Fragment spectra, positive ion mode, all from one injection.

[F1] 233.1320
pic 81.071 / 63, pic 83.087 / 28, pic 91.055 / 383 C7H7+, pic 93.070 / 54 C7H9+
pic 95.051 / 30, pic 95.087 / 39, pic 105.070 / 248 C8H9+, pic 106.075 / 27
pic 107.086 / 61 C8H11+, pic 109.065 / 37, pic 109.103 / 32, pic 117.070 / 161 C9H9+
pic 119.086 / 53 C9H11+, pic 121.103 / 30, pic 123.082 / 41, pic 131.087 / 29
pic 133.101 / 46, pic 135.082 / 32, pic 145.067 / 37, pic 145.101 / 41 C11H13+ (loss of C7H4)
pic 147.117 / 61, pic 151.114 / 31, pic 155.085 / 81 C12H11+ (loss of C6H6), pic 157.101 / 41 C12H13+ (loss of C6H4)
pic 159.117 / 39, pic 173.062 / 32, pic 173.133 / 38, pic 175.112 / 97
pic 191.088 / 103, pic 191.145 / 29, pic 197.135 / 28, pic 204.093 / 41 C16H12+•
pic 205.102 / 87 C16H13+ (loss of C2H4), pic 215.143 / 45, pic 218.109 / 128 C17H14+•, pic 233.133 / 999 C18H17+ precursor
Composition C18H17+; not identified further. RT 229 s.

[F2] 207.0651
pic 91.055 / 119 C7H7+, pic 93.034 / 59 C6H5O+, pic 93.070 / 71 C7H9+, pic 95.049 / 47 C6H7O+
pic 99.044 / 29 C5H7O2+, pic 103.054 / 38 C8H7+, pic 105.070 / 29 C8H9+, pic 106.042 / 120 C7H6O+•
pic 107.086 / 30 C8H11+ (loss of C3O4), pic 109.065 / 30 C7H9O+ (loss of C4H2O3), pic 119.049 / 196 C8H7O+ (loss of C3H4O3), pic 121.065 / 205 C8H9O+ (loss of C3H2O3)
pic 123.044 / 41 C7H7O2+ (loss of C4H4O2), pic 123.081 / 57, pic 125.060 / 54 C7H9O2+ (loss of C4H2O2), pic 133.065 / 32 C9H9O+ (loss of C2H2O3)
pic 133.101 / 26, pic 136.052 / 70 C8H8O2+•, pic 137.060 / 25 C8H9O2+ (loss of C3H2O2), pic 147.044 / 231 C9H7O2+ (loss of C2H4O2)
pic 148.049 / 30, pic 149.023 / 42 C8H5O3+ (loss of C3H6O), pic 149.060 / 283 C9H9O2+ (loss of C2H2O2), pic 149.096 / 55
pic 151.075 / 164 C9H11O2+ (loss of C2O2), pic 153.091 / 60, pic 163.039 / 24 C9H7O3+ (loss of C2H4O), pic 164.047 / 243 C9H8O3+•
pic 165.050 / 33, pic 174.031 / 44 C10H6O3+•, pic 177.054 / 138 C10H9O3+ (loss of CH2O), pic 179.070 / 320 C10H11O3+ (loss of CO)
pic 180.073 / 46, pic 181.086 / 51, pic 192.041 / 114 C10H8O4+•, pic 207.065 / 999 C11H11O4+ precursor
Composition C11H11O4+; not identified further. RT 230 s.

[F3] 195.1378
pic 79.055 / 328 C6H7+, pic 81.034 / 142 C5H5O+, pic 81.070 / 999 C6H9+, pic 83.086 / 161 C6H11+
pic 85.029 / 142 C4H5O2+, pic 85.065 / 124 C5H9O+, pic 91.055 / 339 C7H7+, pic 93.070 / 687 C7H9+
pic 95.050 / 147 C6H7O+, pic 95.086 / 472 C7H11+, pic 97.065 / 193 C6H9O+ (loss of C6H10O), pic 105.070 / 153 C8H9+ (loss of C4H10O2)
pic 107.049 / 230 C7H7O+ (loss of C5H12O), pic 107.086 / 503 C8H11+ (loss of C4H8O2), pic 109.065 / 198 C7H9O+ (loss of C5H10O), pic 109.102 / 144 C8H13+ (loss of C4H6O2)
pic 111.081 / 139 C7H11O+ (loss of C5H8O), pic 117.071 / 156, pic 119.086 / 153 C9H11+ (loss of C3H8O2), pic 121.101 / 235
pic 131.086 / 235 C10H11+ (loss of C2H8O2), pic 133.101 / 470, pic 135.044 / 143, pic 135.081 / 153
pic 135.117 / 595 C10H15+ (loss of C2H4O2), pic 136.120 / 114, pic 137.060 / 219 C8H9O2+ (loss of C4H10), pic 137.096 / 172 C9H13O+ (loss of C3H6O)
pic 138.066 / 227, pic 149.132 / 377 C11H17+ (loss of CH2O2), pic 151.112 / 242 C10H15O+ (loss of C2H4O), pic 159.117 / 365 C12H15+ (loss of 2 H2O)
pic 163.039 / 150, pic 165.055 / 130, pic 177.130 / 207, pic 195.141 / 459
Composition C12H19O2+; not identified further. RT 231 s.

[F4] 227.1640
pic 81.070 / 309 C6H9+, pic 83.086 / 175 C6H11+, pic 85.065 / 290 C5H9O+, pic 93.070 / 331 C7H9+
pic 95.086 / 444 C7H11+, pic 97.065 / 145 C6H9O+, pic 97.102 / 239 C7H13+, pic 99.044 / 900 C5H7O2+
pic 99.081 / 319 C6H11O+, pic 105.070 / 153 C8H9+, pic 107.086 / 480 C8H11+, pic 109.065 / 178 C7H9O+
pic 109.101 / 999 C8H13+, pic 111.081 / 247 C7H11O+, pic 119.086 / 155 C9H11+, pic 121.101 / 271
pic 123.081 / 861, pic 125.096 / 417, pic 127.112 / 294 C8H15O+, pic 131.087 / 149
pic 133.101 / 443, pic 135.080 / 275, pic 149.132 / 430 C11H17+ (loss of C2H6O3), pic 151.112 / 664 C10H15O+ (loss of C3H8O2)
pic 153.091 / 350 C9H13O2+ (loss of C4H10O), pic 163.114 / 136, pic 167.070 / 477, pic 167.143 / 581 C11H19O+ (loss of C2H4O2)
pic 173.135 / 354, pic 177.057 / 207, pic 189.112 / 152, pic 191.143 / 413 C13H19O+ (loss of 2 H2O)
pic 209.119 / 149, pic 209.153 / 945 C13H21O2+ (loss of H2O), pic 210.157 / 187, pic 227.167 / 168 C13H23O3+ precursor
Composition C13H23O3+; not identified further. RT 233 s.

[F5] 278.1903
pic 81.070 / 20 C6H9+, pic 84.081 / 67 C5H10N+, pic 85.029 / 30, pic 91.055 / 280 C7H7+
pic 92.058 / 22, pic 93.070 / 17 C7H9+, pic 95.049 / 11, pic 95.086 / 16 C7H11+
pic 99.044 / 11, pic 105.070 / 242 C8H9+, pic 106.073 / 22, pic 107.086 / 20 C8H11+
pic 109.065 / 19, pic 117.070 / 225 C9H9+, pic 118.073 / 23, pic 119.085 / 17 C9H11+
pic 121.101 / 11, pic 123.080 / 14, pic 129.070 / 25 C10H9+, pic 133.101 / 11
pic 135.117 / 13, pic 141.070 / 11, pic 149.023 / 25, pic 151.112 / 15
pic 155.085 / 74 C12H11+, pic 156.089 / 12, pic 178.077 / 21, pic 179.085 / 32 C14H11+ (loss of C6H13N)
pic 191.085 / 113 C15H11+ (loss of C5H13N), pic 192.089 / 25, pic 204.093 / 16, pic 205.101 / 55 C16H13+ (loss of C4H11N)
pic 218.109 / 54 C17H14+•, pic 233.132 / 379 C18H17+ (loss of C2H7N), pic 234.135 / 93, pic 278.190 / 999 C20H24N+ precursor
Composition C20H24N+; not identified further. Likely class: Dibenzocycloheptenes. RT 233 s.

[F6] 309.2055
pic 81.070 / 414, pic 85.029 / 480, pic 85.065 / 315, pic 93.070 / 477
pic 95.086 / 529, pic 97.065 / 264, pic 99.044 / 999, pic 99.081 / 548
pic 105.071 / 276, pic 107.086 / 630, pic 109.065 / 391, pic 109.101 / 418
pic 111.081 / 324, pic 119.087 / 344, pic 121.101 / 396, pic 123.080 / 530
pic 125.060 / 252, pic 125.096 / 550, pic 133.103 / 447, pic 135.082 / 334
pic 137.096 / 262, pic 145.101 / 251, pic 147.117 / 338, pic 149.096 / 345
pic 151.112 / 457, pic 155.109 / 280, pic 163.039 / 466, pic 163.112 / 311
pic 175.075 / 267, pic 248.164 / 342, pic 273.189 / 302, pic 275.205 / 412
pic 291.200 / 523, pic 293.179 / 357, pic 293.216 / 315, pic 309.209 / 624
Unassigned. RT 234 s.

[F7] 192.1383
pic 81.070 / 11, pic 83.050 / 11, pic 91.055 / 30, pic 93.070 / 36
pic 95.086 / 11, pic 100.076 / 66 C5H10NO+ (loss of C7H8), pic 105.070 / 85 C8H9+ (loss of C4H9NO), pic 107.086 / 37
pic 109.065 / 36, pic 119.049 / 999 C8H7O+ (loss of C4H11N), pic 119.085 / 28, pic 120.053 / 97
pic 122.096 / 11, pic 131.085 / 10, pic 133.065 / 95 C9H9O+ (loss of C3H9N), pic 133.101 / 57
pic 135.044 / 13, pic 135.080 / 15, pic 135.117 / 79 C10H15+ (loss of C2H3NO), pic 147.117 / 47 C11H15+ (loss of CH3NO)
pic 161.060 / 165, pic 162.063 / 12, pic 174.127 / 11, pic 175.112 / 20
pic 175.148 / 35, pic 192.138 / 950 C12H18NO+ precursor
Composition C12H18NO+; not identified further. RT 235 s.

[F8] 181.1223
pic 79.055 / 27 C6H7+, pic 81.070 / 55 C6H9+, pic 91.055 / 23 C7H7+ (loss of C4H10O2), pic 93.070 / 89 C7H9+ (loss of C4H8O2)
pic 95.050 / 102 C6H7O+ (loss of C5H10O), pic 95.086 / 97 C7H11+ (loss of C4H6O2), pic 97.065 / 37 C6H9O+ (loss of C5H8O), pic 99.044 / 54 C5H7O2+ (loss of C6H10)
pic 107.086 / 104 C8H11+ (loss of C3H6O2), pic 109.101 / 36 C8H13+ (loss of C3H4O2), pic 113.964 / 179, pic 119.086 / 43 C9H11+ (loss of C2H6O2)
pic 121.065 / 56 C8H9O+ (loss of C3H8O), pic 121.101 / 109, pic 123.044 / 130 C7H7O2+ (loss of C4H10), pic 123.080 / 102
pic 125.060 / 77 C7H9O2+ (loss of C4H8), pic 131.974 / 92, pic 135.081 / 39, pic 135.117 / 195 C10H15+ (loss of CH2O2)
pic 136.120 / 24, pic 137.096 / 58 C9H13O+ (loss of C2H4O), pic 139.075 / 44 C8H11O2+ (loss of C3H6), pic 140.047 / 29
pic 141.960 / 30, pic 145.101 / 49 C11H13+ (loss of 2 H2O), pic 149.060 / 30, pic 153.091 / 36 C9H13O2+ (loss of C2H4)
pic 155.070 / 43, pic 159.969 / 50, pic 163.039 / 126, pic 163.077 / 33
pic 163.112 / 165 C11H15O+ (loss of H2O), pic 164.116 / 21, pic 165.091 / 66 C10H13O2+ (loss of CH4), pic 181.122 / 999 C11H17O2+ precursor
Composition C11H17O2+; not identified further. RT 235 s.

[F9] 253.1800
pic 79.056 / 267, pic 81.070 / 705 C6H9+, pic 83.050 / 430 C5H7O+, pic 83.086 / 362 C6H11+
pic 87.045 / 279 C4H7O2+, pic 93.070 / 724 C7H9+, pic 95.051 / 285, pic 95.086 / 850 C7H11+
pic 97.065 / 263 C6H9O+, pic 99.081 / 264 C6H11O+, pic 105.071 / 300, pic 107.086 / 999 C8H11+
pic 109.101 / 779 C8H13+, pic 111.044 / 367 C6H7O2+, pic 111.082 / 308, pic 119.086 / 406 C9H11+
pic 121.101 / 445, pic 123.080 / 347, pic 125.060 / 348 C7H9O2+, pic 133.101 / 552
pic 135.080 / 897, pic 135.119 / 345, pic 137.096 / 350 C9H13O+, pic 137.134 / 546
pic 147.117 / 312 C11H15+, pic 149.060 / 809, pic 153.091 / 263 C9H13O2+, pic 165.091 / 313 C10H13O2+ (loss of C5H12O)
pic 175.148 / 376 C13H19+ (loss of C2H6O3), pic 193.158 / 291 C13H21O+ (loss of C2H4O2), pic 209.120 / 416, pic 217.159 / 413 C15H21O+ (loss of 2 H2O)
pic 235.169 / 838 C15H23O2+ (loss of H2O), pic 235.218 / 375, pic 237.112 / 462, pic 253.180 / 657 C15H25O3+ precursor
Likely formula C15H24O3 ([M+H]+, ion C15H25O3+). RT 238 s.

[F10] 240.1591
pic 81.070 / 14, pic 84.045 / 33, pic 86.061 / 118 C4H8NO+, pic 87.045 / 40
pic 93.070 / 15, pic 95.050 / 18, pic 95.086 / 21, pic 97.029 / 14
pic 98.060 / 26, pic 99.044 / 20, pic 99.081 / 11, pic 105.034 / 45 C7H5O+
pic 106.037 / 16, pic 107.086 / 16, pic 109.101 / 33, pic 119.086 / 24
pic 121.101 / 13, pic 124.076 / 13, pic 137.096 / 52 C9H13O+, pic 138.091 / 12
pic 142.159 / 24, pic 152.106 / 11, pic 154.122 / 282 C9H16NO+ (loss of C4H6O2), pic 155.126 / 32
pic 163.075 / 31, pic 164.078 / 20, pic 166.086 / 110 C9H12NO2+ (loss of C4H10O), pic 166.122 / 41 C10H16NO+ (loss of C3H6O2)
pic 167.090 / 12, pic 186.222 / 16, pic 194.154 / 232 C12H20NO+ (loss of CH2O2), pic 195.157 / 37
pic 204.138 / 19, pic 222.149 / 999 C13H20NO2+ (loss of H2O), pic 223.152 / 167, pic 240.159 / 325 C13H22NO3+ precursor
Likely formula C13H21NO3 ([M+H]+, ion C13H22NO3+). RT 238 s.

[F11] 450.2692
pic 79.055 / 24, pic 81.070 / 22, pic 83.050 / 10, pic 83.086 / 61 C6H11+
pic 93.070 / 25, pic 97.102 / 264 C7H13+, pic 98.105 / 21, pic 107.086 / 79 C8H11+
pic 109.101 / 17, pic 111.081 / 14, pic 125.096 / 471, pic 126.099 / 47
pic 135.080 / 46, pic 143.106 / 34, pic 153.091 / 49 C9H13O2+, pic 171.101 / 138 C9H15O3+
pic 172.105 / 12, pic 189.112 / 592 C9H17O4+, pic 190.115 / 67, pic 227.127 / 774 C12H19O4+
pic 228.131 / 118, pic 245.138 / 999 C12H21O5+, pic 246.141 / 159, pic 247.144 / 12
pic 249.146 / 12, pic 309.166 / 13, pic 397.222 / 155 C21H33O7+ (loss of 2 H2O + NH3), pic 398.225 / 47
pic 415.232 / 354 C21H35O8+ (loss of H2O + NH3), pic 416.235 / 101, pic 417.238 / 13, pic 433.258 / 13
Best ion formula, uncertain: C21H40NO9+. RT 239 s.

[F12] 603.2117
pic 75.045 / 62 C3H7O2+, pic 83.050 / 167 C5H7O+, pic 85.029 / 999 C4H5O2+, pic 86.033 / 42
pic 87.045 / 30, pic 95.050 / 41 C6H7O+, pic 95.087 / 34, pic 97.029 / 286 C5H5O2+
pic 99.045 / 44 C5H7O2+, pic 107.086 / 31, pic 111.044 / 174 C6H7O2+, pic 115.039 / 237 C5H7O3+
pic 125.096 / 46, pic 127.039 / 154 C6H7O3+, pic 129.055 / 495 C6H9O3+, pic 130.058 / 38
pic 133.050 / 129 C5H9O4+, pic 139.039 / 41 C7H7O3+, pic 145.049 / 189 C6H9O4+, pic 147.065 / 219 C6H11O4+
pic 163.039 / 50 C9H7O3+, pic 163.062 / 42, pic 169.052 / 35, pic 171.065 / 28
pic 191.179 / 47 C14H23+, pic 203.180 / 30, pic 225.076 / 109 C11H13O5+, pic 227.127 / 33
pic 243.086 / 90 C11H15O6+, pic 255.086 / 42 C12H15O6+, pic 259.081 / 30, pic 261.096 / 34
pic 273.097 / 32, pic 279.107 / 119 C11H19O8+, pic 309.118 / 51 C12H21O9+, pic 447.347 / 39
Composition C23H39O18+; not identified further. RT 239 s.

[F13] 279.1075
pic 75.045 / 111 C3H7O2+, pic 81.070 / 33, pic 83.050 / 82 C5H7O+, pic 85.029 / 999 C4H5O2+
pic 86.032 / 50, pic 87.044 / 30, pic 91.055 / 84 C7H7+, pic 93.070 / 30
pic 95.049 / 34, pic 95.086 / 45 C7H11+, pic 97.029 / 229 C5H5O2+, pic 99.044 / 33
pic 105.070 / 78 C8H9+, pic 107.086 / 41 C8H11+, pic 109.065 / 52 C7H9O+, pic 111.044 / 72 C6H7O2+
pic 111.081 / 29, pic 115.039 / 245 C5H7O3+, pic 117.070 / 61 C9H9+, pic 119.085 / 27
pic 121.101 / 25, pic 123.080 / 27, pic 125.096 / 30, pic 127.039 / 31
pic 129.055 / 261 C6H9O3+, pic 139.039 / 55 C7H7O3+, pic 147.065 / 117 C6H11O4+, pic 149.023 / 51 C8H5O3+
pic 151.112 / 30, pic 157.049 / 25, pic 171.065 / 42 C8H11O4+, pic 225.075 / 54 C11H13O5+ (loss of 3 H2O)
pic 233.133 / 81, pic 234.135 / 36, pic 243.086 / 34, pic 279.111 / 30 C11H19O8+ precursor
Composition C11H19O8+; not identified further. RT 239 s.

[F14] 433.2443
pic 79.055 / 51 C6H7+, pic 81.070 / 47 C6H9+, pic 83.050 / 29, pic 83.086 / 128 C6H11+
pic 85.065 / 20, pic 93.070 / 54 C7H9+, pic 95.086 / 14, pic 97.102 / 502 C7H13+
pic 98.105 / 40, pic 99.044 / 15, pic 107.086 / 153 C8H11+, pic 108.089 / 15
pic 109.065 / 16, pic 109.101 / 37, pic 111.081 / 27, pic 125.096 / 808
pic 126.100 / 78, pic 135.080 / 93, pic 143.107 / 60 C8H15O2+, pic 149.060 / 14
pic 153.091 / 83 C9H13O2+, pic 167.070 / 17, pic 171.101 / 146 C9H15O3+, pic 172.104 / 17
pic 177.054 / 18, pic 189.112 / 858 C9H17O4+, pic 190.115 / 100, pic 209.081 / 22
pic 227.128 / 999 C12H19O4+, pic 228.131 / 148, pic 245.138 / 985 C12H21O5+, pic 246.141 / 149
pic 397.222 / 159 C21H33O7+ (loss of 2 H2O), pic 398.225 / 45, pic 415.232 / 319 C21H35O8+ (loss of H2O), pic 416.236 / 99
Best ion formula, uncertain: C21H37O9+. RT 240 s.

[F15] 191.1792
pic 79.055 / 39 C6H7+, pic 81.070 / 75 C6H9+, pic 83.086 / 45 C6H11+, pic 91.055 / 30 C7H7+
pic 93.070 / 132 C7H9+ (loss of C7H14), pic 95.050 / 24, pic 95.086 / 325 C7H11+ (loss of C7H12), pic 96.089 / 29
pic 97.102 / 42 C7H13+ (loss of C7H10), pic 105.070 / 171 C8H9+ (loss of C6H14), pic 107.086 / 225 C8H11+ (loss of C6H12), pic 109.065 / 23
pic 109.101 / 148 C8H13+ (loss of C6H10), pic 119.086 / 58 C9H11+ (loss of C5H12), pic 121.101 / 342, pic 122.060 / 25
pic 122.104 / 32, pic 123.117 / 32 C9H15+ (loss of C5H8), pic 131.049 / 21, pic 131.085 / 39
pic 133.065 / 197, pic 133.101 / 149, pic 135.081 / 34, pic 135.117 / 392 C10H15+ (loss of C4H8)
pic 136.120 / 32, pic 145.101 / 22, pic 147.117 / 62 C11H15+ (loss of C3H8), pic 149.096 / 27
pic 149.132 / 85 C11H17+ (loss of C3H6), pic 161.060 / 310, pic 163.076 / 22, pic 167.977 / 22
pic 173.132 / 28, pic 175.112 / 27, pic 175.148 / 68 C13H19+ (loss of CH4), pic 191.179 / 999 C14H23+ precursor
Composition C14H23+; not identified further. RT 241 s.

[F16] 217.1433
pic 79.055 / 81 C6H7+, pic 81.070 / 58 C6H9+, pic 83.050 / 16, pic 83.086 / 204 C6H11+
pic 84.089 / 16, pic 91.055 / 17, pic 93.070 / 99 C7H9+, pic 95.086 / 11
pic 97.102 / 781 C7H13+, pic 98.105 / 69, pic 107.086 / 348 C8H11+, pic 108.089 / 37
pic 109.101 / 32, pic 111.081 / 32, pic 117.070 / 21, pic 125.096 / 999
pic 126.099 / 104, pic 135.080 / 266, pic 136.084 / 29, pic 143.107 / 44 C8H15O2+ (loss of C3H6O2)
pic 153.091 / 249 C9H13O2+ (loss of C2H8O2), pic 154.094 / 30, pic 171.101 / 71 C9H15O3+ (loss of C2H6O), pic 171.138 / 109 C10H19O2+ (loss of CH2O2)
pic 172.105 / 11, pic 172.141 / 16, pic 181.122 / 13, pic 189.112 / 66 C9H17O4+ (loss of C2H4)
pic 199.133 / 16, pic 217.143 / 397 C11H21O4+ precursor
Composition C11H21O4+; not identified further. RT 241 s.

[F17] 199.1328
pic 79.055 / 192 C6H7+, pic 80.058 / 16, pic 81.070 / 113 C6H9+, pic 83.050 / 37
pic 83.086 / 368 C6H11+, pic 84.089 / 28, pic 87.044 / 14, pic 91.055 / 30
pic 93.070 / 140 C7H9+, pic 94.074 / 12, pic 95.049 / 12, pic 95.086 / 14
pic 97.102 / 999 C7H13+, pic 98.105 / 87, pic 101.060 / 13, pic 102.092 / 18
pic 107.086 / 401 C8H11+ (loss of C3H8O3), pic 108.089 / 39, pic 109.065 / 13, pic 109.101 / 45 C8H13+ (loss of C3H6O3)
pic 111.044 / 18, pic 111.081 / 39, pic 117.070 / 29, pic 125.096 / 682
pic 126.099 / 74, pic 135.080 / 146, pic 136.084 / 17, pic 140.047 / 15
pic 143.107 / 23, pic 153.091 / 47 C9H13O2+ (loss of C2H6O), pic 158.154 / 141, pic 159.157 / 17
pic 171.102 / 16, pic 171.138 / 16, pic 181.122 / 13
Composition C11H19O3+; not identified further. RT 242 s.
Candidates for C11H20O4 [M+H-H2O]+, with the chance of each: azelaic acid monoethyl ester, CCOC(=O)CCCCCCCC(=O)O, p=0.30 | something else, p=0.70

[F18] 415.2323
pic 79.055 / 71 C6H7+, pic 81.070 / 70 C6H9+, pic 83.050 / 24, pic 83.086 / 222 C6H11+
pic 84.089 / 14, pic 85.065 / 14, pic 91.055 / 13, pic 93.070 / 44 C7H9+
pic 97.102 / 799 C7H13+, pic 98.105 / 69, pic 99.044 / 14, pic 101.097 / 11
pic 107.086 / 201 C8H11+, pic 108.089 / 21, pic 109.101 / 21, pic 111.081 / 34
pic 117.070 / 20, pic 125.096 / 999, pic 126.099 / 110, pic 135.080 / 83
pic 143.107 / 53 C8H15O2+, pic 153.091 / 66 C9H13O2+, pic 154.094 / 12, pic 167.070 / 44 C9H11O3+
pic 171.101 / 135 C9H15O3+, pic 172.105 / 13, pic 181.049 / 28, pic 189.112 / 726 C9H17O4+
pic 190.115 / 86, pic 191.070 / 11, pic 227.128 / 461 C12H19O4+, pic 228.131 / 72
pic 245.138 / 24, pic 397.222 / 103 C21H33O7+ (loss of H2O), pic 398.224 / 27, pic 415.232 / 491 C21H35O8+ precursor
Composition C21H35O8+; not identified further. RT 243 s.

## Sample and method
Organism: Homo sapiens
MS platform: Q Exactive
Study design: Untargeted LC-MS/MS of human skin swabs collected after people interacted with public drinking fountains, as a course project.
Material: skin swab
Study: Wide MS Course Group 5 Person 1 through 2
